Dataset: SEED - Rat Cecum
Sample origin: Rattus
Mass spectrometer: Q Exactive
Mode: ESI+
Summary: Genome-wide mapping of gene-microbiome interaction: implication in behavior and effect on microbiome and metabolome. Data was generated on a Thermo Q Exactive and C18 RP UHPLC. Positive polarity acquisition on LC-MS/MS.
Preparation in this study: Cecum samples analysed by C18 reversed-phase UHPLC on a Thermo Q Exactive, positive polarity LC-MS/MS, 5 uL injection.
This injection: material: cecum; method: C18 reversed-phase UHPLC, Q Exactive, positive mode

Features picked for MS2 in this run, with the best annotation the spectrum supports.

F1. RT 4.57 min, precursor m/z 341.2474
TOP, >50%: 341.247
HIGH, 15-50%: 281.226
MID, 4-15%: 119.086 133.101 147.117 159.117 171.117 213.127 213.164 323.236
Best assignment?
Composition C23H33O2+; not identified further. Estimated probability 1.00.
Assigned peaks: 119.086 C9H11+; 133.101 C10H13+; 147.117 C11H15+; 159.117 C12H15+; 171.117 C13H15+; 213.127 C15H17O+; 213.164 C16H21+; 281.226 C21H29+ (loss of C2H4O2); 323.236 C23H31O+ (loss of H2O); 341.247 C23H33O2+ (precursor)

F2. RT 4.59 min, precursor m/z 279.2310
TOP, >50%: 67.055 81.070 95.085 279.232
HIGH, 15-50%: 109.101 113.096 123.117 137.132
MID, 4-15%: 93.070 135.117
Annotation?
Composition C18H31O2+; not identified further. Estimated probability 1.00.
Assigned peaks: 67.055 C5H7+; 81.070 C6H9+; 93.070 C7H9+; 95.085 C7H11+; 109.101 C8H13+; 113.096 C7H13O+; 123.117 C9H15+; 135.117 C10H15+; 137.132 C10H17+; 279.232 C18H31O2+ (precursor)

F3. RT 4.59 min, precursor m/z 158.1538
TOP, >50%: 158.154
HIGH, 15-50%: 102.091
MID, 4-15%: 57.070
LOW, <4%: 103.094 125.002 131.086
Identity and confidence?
Ion C9H20NO+, likely [M+H]+ of C9H19NO; structure open. Estimated probability 0.98.
Assigned peaks: 57.070 C4H9+; 102.091 C5H12NO+ (loss of C4H8); 158.154 C9H20NO+ (precursor)

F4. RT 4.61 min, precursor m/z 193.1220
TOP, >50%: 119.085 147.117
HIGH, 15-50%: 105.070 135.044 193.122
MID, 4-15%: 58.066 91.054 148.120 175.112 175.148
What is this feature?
Ion C12H17O2+, likely [M+H]+ of C12H16O2; structure open. Estimated probability 0.90.
Assigned peaks: 91.054 C7H7+; 105.070 C8H9+ (loss of C4H8O2); 119.085 C9H11+ (loss of C3H6O2); 135.044 C8H7O2+ (loss of C4H10); 147.117 C11H15+ (loss of CH2O2); 175.112 C12H15O+ (loss of H2O); 193.122 C12H17O2+ (precursor)

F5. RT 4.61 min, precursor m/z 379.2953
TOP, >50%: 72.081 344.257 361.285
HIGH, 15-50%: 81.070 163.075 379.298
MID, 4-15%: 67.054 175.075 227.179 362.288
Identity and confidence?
Ion C22H39N2O3+, likely [M+H]+ of C22H38N2O3; structure open. Estimated probability 0.88.
Assigned peaks: 67.054 C5H7+; 72.081 C4H10N+; 81.070 C6H9+; 163.075 C10H11O2+; 175.075 C11H11O2+; 344.257 C22H34NO2+ (loss of H2O + NH3); 361.285 C22H37N2O2+ (loss of H2O); 379.298 C22H39N2O3+ (precursor)

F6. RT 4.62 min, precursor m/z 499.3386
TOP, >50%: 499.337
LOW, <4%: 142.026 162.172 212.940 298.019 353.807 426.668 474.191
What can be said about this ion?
Unknown.

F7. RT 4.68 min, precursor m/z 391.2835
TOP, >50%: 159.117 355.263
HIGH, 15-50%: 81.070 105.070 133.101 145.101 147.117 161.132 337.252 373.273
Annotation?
Ion C24H39O4+, likely [M+H]+ of C24H38O4; structure open. Estimated probability 0.81.
Possible structures for C24H38O4 [M+H]+ (probability): CC(CCC(=O)O)C1CCC2C3CC(=O)C4CC(O)CCC4(C)C3CCC12C (0.09); 3beta,7beta-Dihydroxychol-5-en-24-oic Acid, CC(CCC(=O)O)C1CCC2C3C(O)C=C4CC(O)CCC4(C)C3CCC12C (0.05); other (0.86)
Assigned peaks: 81.070 C6H9+; 105.070 C8H9+; 133.101 C10H13+; 145.101 C11H13+; 147.117 C11H15+; 159.117 C12H15+; 161.132 C12H17+; 337.252 C24H33O+ (loss of 3 H2O); 355.263 C24H35O2+ (loss of 2 H2O); 373.273 C24H37O3+ (loss of H2O)

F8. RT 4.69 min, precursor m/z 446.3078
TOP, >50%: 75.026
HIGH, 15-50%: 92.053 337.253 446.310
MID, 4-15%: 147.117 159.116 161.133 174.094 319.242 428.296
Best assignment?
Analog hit: Met-bMCA | CSCCC(NC(=O)CCC(C)C1CCC2C3C(O)C(O)C4CC(O)CCC4(C)C3CCC12C)C(=O)O | [M+H-2H2O]+ | delta -58.0055 | -C2H2O2. That gives C27H44NO2S+. Treat the relationship as a lead only.
Assigned peaks: 75.026 C3H7S+; 92.053 C3H10NS+; 147.117 C11H15+; 159.116 C12H15+; 161.133 C12H17+; 174.094 C8H16NOS+; 319.242 C24H31+; 337.253 C24H33O+; 428.296 C27H42NOS+ (loss of H2O); 446.310 C27H44NO2S+ (precursor)

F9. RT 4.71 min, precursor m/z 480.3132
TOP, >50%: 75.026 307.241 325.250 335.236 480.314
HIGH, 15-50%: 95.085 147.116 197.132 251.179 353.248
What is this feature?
Ion C27H46NO4S+, likely [M+H]+ of C27H45NO4S; structure open. Estimated probability 0.94.
Possible structures for C27H45NO4S [M+H]+ (probability): CSCCNC(=O)C=CC(C)C1CCC2C3C(O)C(O)C4CC(O)CCC4(C)C3CCC12C (in silico) (0.11); CSCCNC(=O)CC=C(C)C1CCC2C3C(O)CC4CC(O)CCC4(C)C3CC(O)C12C (in silico) (0.04); other (0.85)
Assigned peaks: 75.026 C3H7S+; 95.085 C7H11+; 147.116 C11H15+; 197.132 C15H17+; 251.179 C19H23+; 335.236 C24H31O+; 353.248 C24H33O2+; 480.314 C27H46NO4S+ (precursor)

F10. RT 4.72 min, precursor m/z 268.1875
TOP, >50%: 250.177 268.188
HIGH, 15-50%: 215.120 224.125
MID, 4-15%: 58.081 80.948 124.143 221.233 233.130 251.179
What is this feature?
Unknown.

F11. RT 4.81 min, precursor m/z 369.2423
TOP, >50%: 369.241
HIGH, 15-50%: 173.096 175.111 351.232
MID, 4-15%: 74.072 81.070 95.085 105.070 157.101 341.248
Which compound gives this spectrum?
Composition C24H33O3+; not identified further. Estimated probability 0.99.
Assigned peaks: 81.070 C6H9+; 95.085 C7H11+; 105.070 C8H9+; 157.101 C12H13+; 173.096 C12H13O+; 175.111 C12H15O+; 341.248 C23H33O2+ (loss of CO); 351.232 C24H31O2+ (loss of H2O); 369.241 C24H33O3+ (precursor)

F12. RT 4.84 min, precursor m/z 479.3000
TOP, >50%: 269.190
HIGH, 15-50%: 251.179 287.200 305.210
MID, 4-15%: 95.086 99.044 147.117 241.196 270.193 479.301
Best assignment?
Ion C27H43O7+, likely [M+H]+ of C27H42O7; structure open. Class: Steroids and steroid derivatives. Estimated probability 0.98.
Assigned peaks: 95.086 C7H11+; 99.044 C5H7O2+; 147.117 C11H15+; 241.196 C18H25+; 251.179 C19H23+; 269.190 C19H25O+; 287.200 C19H27O2+; 305.210 C19H29O3+; 479.301 C27H43O7+ (precursor)

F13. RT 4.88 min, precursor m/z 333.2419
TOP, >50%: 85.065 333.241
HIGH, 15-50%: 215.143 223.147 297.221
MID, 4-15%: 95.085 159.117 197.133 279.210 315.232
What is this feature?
Composition C21H33O3+; not identified further. Estimated probability 1.00.
Assigned peaks: 85.065 C5H9O+; 95.085 C7H11+; 159.117 C12H15+; 215.143 C15H19O+; 279.210 C21H27+ (loss of 3 H2O); 297.221 C21H29O+ (loss of 2 H2O); 315.232 C21H31O2+ (loss of H2O); 333.241 C21H33O3+ (precursor)

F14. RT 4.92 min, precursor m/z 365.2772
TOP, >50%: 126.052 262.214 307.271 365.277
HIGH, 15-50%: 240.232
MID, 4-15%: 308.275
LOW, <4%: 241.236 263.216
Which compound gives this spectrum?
[M+Na]+ of C19H38N2O3: Lauramidopropyl betaine, CCCCCCCCCCCC(=O)NCCC[N+](C)(C)CC(=O)[O-], or an isomer much like it. Estimated probability 0.93.
Possible structures for C19H38N2O3 [M+Na]+ (probability): Lauramidopropyl betaine, CCCCCCCCCCCC(=O)NCCC[N+](C)(C)CC(=O)[O-] (0.93); other (0.07)
Assigned peaks: 126.052 C4H9NNaO2+; 240.232 C15H30NO+; 262.214 C15H29NNaO+; 307.271 C17H36N2NaO+ (loss of C2H2O2); 365.277 C19H38N2NaO3+ (precursor)

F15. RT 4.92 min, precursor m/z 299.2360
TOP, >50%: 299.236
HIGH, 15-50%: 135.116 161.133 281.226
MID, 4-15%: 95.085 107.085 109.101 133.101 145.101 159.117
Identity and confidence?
Composition C21H31O+; not identified further. Estimated probability 1.00.
Assigned peaks: 95.085 C7H11+; 107.085 C8H11+; 109.101 C8H13+; 133.101 C10H13+; 135.116 C10H15+; 145.101 C11H13+; 159.117 C12H15+; 161.133 C12H17+; 281.226 C21H29+ (loss of H2O); 299.236 C21H31O+ (precursor)

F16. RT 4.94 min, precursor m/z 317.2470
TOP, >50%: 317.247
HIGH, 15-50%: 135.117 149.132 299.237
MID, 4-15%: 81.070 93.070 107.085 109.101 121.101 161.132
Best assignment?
Composition C21H33O2+; not identified further. Estimated probability 1.00.
Assigned peaks: 81.070 C6H9+; 93.070 C7H9+; 107.085 C8H11+; 109.101 C8H13+; 121.101 C9H13+; 135.117 C10H15+; 149.132 C11H17+; 161.132 C12H17+; 299.237 C21H31O+ (loss of H2O); 317.247 C21H33O2+ (precursor)

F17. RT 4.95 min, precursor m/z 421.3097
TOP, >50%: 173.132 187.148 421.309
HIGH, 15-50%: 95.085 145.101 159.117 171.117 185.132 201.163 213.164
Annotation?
Composition C29H41O2+; not identified further. Estimated probability 0.99.
Assigned peaks: 95.085 C7H11+; 145.101 C11H13+; 159.117 C12H15+; 171.117 C13H15+; 173.132 C13H17+; 185.132 C14H17+; 187.148 C14H19+; 201.163 C15H21+; 213.164 C16H21+; 421.309 C29H41O2+ (precursor)

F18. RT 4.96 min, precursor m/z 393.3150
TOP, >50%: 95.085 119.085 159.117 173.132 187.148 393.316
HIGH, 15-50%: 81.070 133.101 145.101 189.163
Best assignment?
Composition C28H41O+; not identified further. Estimated probability 0.99.
Assigned peaks: 81.070 C6H9+; 95.085 C7H11+; 119.085 C9H11+; 133.101 C10H13+; 145.101 C11H13+; 159.117 C12H15+; 173.132 C13H17+; 187.148 C14H19+; 189.163 C14H21+; 393.316 C28H41O+ (precursor)

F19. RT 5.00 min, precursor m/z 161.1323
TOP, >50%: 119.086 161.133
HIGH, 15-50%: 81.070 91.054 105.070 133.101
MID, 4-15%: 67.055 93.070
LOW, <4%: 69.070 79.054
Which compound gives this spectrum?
Composition C12H17+; not identified further. Estimated probability 0.99.
Assigned peaks: 67.055 C5H7+ (loss of C7H10); 69.070 C5H9+ (loss of C7H8); 79.054 C6H7+ (loss of C6H10); 81.070 C6H9+ (loss of C6H8); 91.054 C7H7+ (loss of C5H10); 93.070 C7H9+ (loss of C5H8); 105.070 C8H9+ (loss of C4H8); 119.086 C9H11+ (loss of C3H6); 133.101 C10H13+ (loss of C2H4); 161.133 C12H17+ (precursor)

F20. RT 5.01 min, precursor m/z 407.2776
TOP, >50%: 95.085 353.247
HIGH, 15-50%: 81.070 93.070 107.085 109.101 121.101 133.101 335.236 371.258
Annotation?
Ion C24H39O5+, likely [M+H]+ of C24H38O5; structure open. Estimated probability 0.95.
Possible structures for C24H38O5 [M+H]+ (probability): CC(CCC(=O)O)C1CCC2C3C(=O)C(O)C4CC(O)CCC4(C)C3CCC12C (0.14); 3alpha,12beta-Dihydroxy-11-oxo-5beta-cholan-24-oic Acid, CC(CCC(=O)O)C1CCC2C3CCC4CC(O)CCC4(C)C3C(=O)C(O)C12C (0.06); 7-Ketodeoxycholic acid, CC(CCC(=O)O)C1CCC2C3C(=O)CC4CC(O)CCC4(C)C3CC(O)C12C (0.04); CC(CCC(=O)O)C1CCC2C3CCC4CC(O)CCC4(C)C3CC(=O)OC12C (0.04); other (0.72)
Assigned peaks: 81.070 C6H9+; 93.070 C7H9+; 95.085 C7H11+; 107.085 C8H11+; 109.101 C8H13+; 121.101 C9H13+; 133.101 C10H13+; 335.236 C24H31O+ (loss of H8O4); 353.247 C24H33O2+ (loss of 3 H2O); 371.258 C24H35O3+ (loss of 2 H2O)
